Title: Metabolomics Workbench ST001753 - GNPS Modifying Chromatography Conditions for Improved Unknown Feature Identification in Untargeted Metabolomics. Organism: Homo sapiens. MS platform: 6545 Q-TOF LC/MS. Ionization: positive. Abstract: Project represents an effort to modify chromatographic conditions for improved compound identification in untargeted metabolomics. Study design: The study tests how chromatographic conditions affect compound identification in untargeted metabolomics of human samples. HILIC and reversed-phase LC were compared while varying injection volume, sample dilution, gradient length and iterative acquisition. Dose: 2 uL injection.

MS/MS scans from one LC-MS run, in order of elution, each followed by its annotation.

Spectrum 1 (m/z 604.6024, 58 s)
59.0613   29
68.0624   15
83.0844   21 = C6H11+
139.0738   16
165.0928   53
214.1707   15 = C16H22+•
236.2351   35
264.2686   94 = C18H34N+
272.2484   16 = C20H32+•
279.2345   23
297.2179   20
307.2251   28
319.2873   15 = C21H37NO+•
323.2289   17
335.2343   15
586.5842   17
587.4883   51
604.5989   100 = precursor
Interpretation: Level 3: Cer 40:1;O2 | C40H79NO3 | [M+H-H2O]+.

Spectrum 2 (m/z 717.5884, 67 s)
86.0923   4
95.0823   5
184.0731   100 = C5H15NO4P+
185.0775   4
519.5048   3
576.4998   3
717.5908   18 = precursor
Interpretation: Fragments are those of a sphingomyelin. Mass fits SM 35:1;O2, C40H81N2O6P, as [M+H]+.

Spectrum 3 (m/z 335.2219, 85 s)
43.0177   100 = C2H3O+
45.0338   21 = C2H5O+
45.0449   25
67.0526   16
69.0691   25 = C5H9+
71.0870   21
81.0692   23 = C6H9+
93.0686   15 = C7H9+
95.0854   64 = C7H11+
123.0786   20
141.1255   22
149.0557   18
157.0834   19
169.0804   16
190.0937   16
205.1550   16
222.1102   18
275.1244   23
Interpretation: Composition C20H31O4+; not identified further. Confidence 0.99.

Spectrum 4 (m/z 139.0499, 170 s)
41.0389   17 = C3H5+ loss of C3H2N2O2
43.0176   26 = C2H3O+ loss of C4H4N2O
56.0512   15
66.0360   13
77.0376   15
92.0577   7
93.0443   100 = C5H5N2+ loss of CH2O2
93.0647   12
95.0621   51
96.0661   10
103.0532   17
105.0661   15
110.9974   9
121.0406   63 = C6H5N2O+ loss of H2O
121.0813   12
122.0242   8 = C6H4NO2+ loss of NH3
122.0898   28
139.0509   12 = precursor
Interpretation: Likely formula C6H6N2O2 ([M+H]+, ion C6H7N2O2+). Confidence 0.90.
Possible structures for C6H6N2O2 [M+H]+ (probability): Urocanic acid, O=C(O)C=Cc1cnc[nH]1: 0.44; 4-aminonicotinic acid, Nc1ccncc1C(=O)O: 0.07; 2-aminonicotinic acid, Nc1ncccc1C(=O)O: 0.04; something else: 0.45

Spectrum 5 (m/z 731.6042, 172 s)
60.0789   6
151.1506   5
184.0731   100 = C5H15NO4P+
185.0767   10
253.1626   3
591.4996   3
713.5579   5
731.6000   23 = precursor
Interpretation: [M+H]+ of SM 36:1;O2, C41H83N2O6P (rule-based lipid annotation).

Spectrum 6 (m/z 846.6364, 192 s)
100.1135   8
184.0726   100 = C5H15NO4P+
185.0715   5
729.4954   5
828.0703   4
846.6351   90 = precursor
Interpretation: Lipid: PC O-42:7 (C50H88NO7P, [M+H]+).

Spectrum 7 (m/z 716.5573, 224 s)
86.0978   3
89.0555   4
177.1125   11
184.0728   100 = C5H15NO4P+
185.0789   3
415.2157   4
415.4799   5
503.2780   5
503.3000   5
518.4945   7 = C34H64NO2+
519.4949   5 = C38H63+
696.1159   8
698.5657   4
716.5547   87 = precursor
Interpretation: [M+H]+ of PC O-32:2, C40H78NO7P (rule-based lipid annotation).

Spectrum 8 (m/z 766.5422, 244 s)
104.1056   4
105.0678   6
114.0655   6
184.0721   36 = C5H15NO4P+
339.2886   17 = C21H39O3+
385.2675   5
625.5198   100 = C41H69O4+
626.5186   19
Interpretation: Composition C43H77NO8P+; not identified further. Class: Glycerophospholipids. Confidence 1.00.

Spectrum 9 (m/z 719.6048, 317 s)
184.0731   100 = C5H15NO4P+
719.6067   31 = precursor
Interpretation: Lipid: SM 35:0;O2 (C40H83N2O6P, [M+H]+).

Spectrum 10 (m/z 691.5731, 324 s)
99.0429   9 = C5H7O2+
184.0722   100 = C5H15NO4P+
184.1083   6 = C6H19NO3P+
185.0780   10
237.1856   6 = C15H25O2+
367.2270   4
691.5715   27 = precursor
Interpretation: sphingomyelin; SM 33:0;O2; C38H79N2O6P; [M+H]+.

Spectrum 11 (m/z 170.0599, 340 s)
53.0394   6
68.0463   3
97.0987   9
115.0539   100 = C9H7+ loss of C2HNO
126.0919   12
142.0648   51 = C10H8N+ loss of CO
170.0597   83 = precursor
Interpretation: Composition C11H8NO+; not identified further. Confidence 1.00.
Possible structures for C11H9NO2 [M+H-H2O]+ (probability): Indoleacrylic acid, O=C(O)C=Cc1c[nH]c2ccccc12: 0.30; something else: 0.70
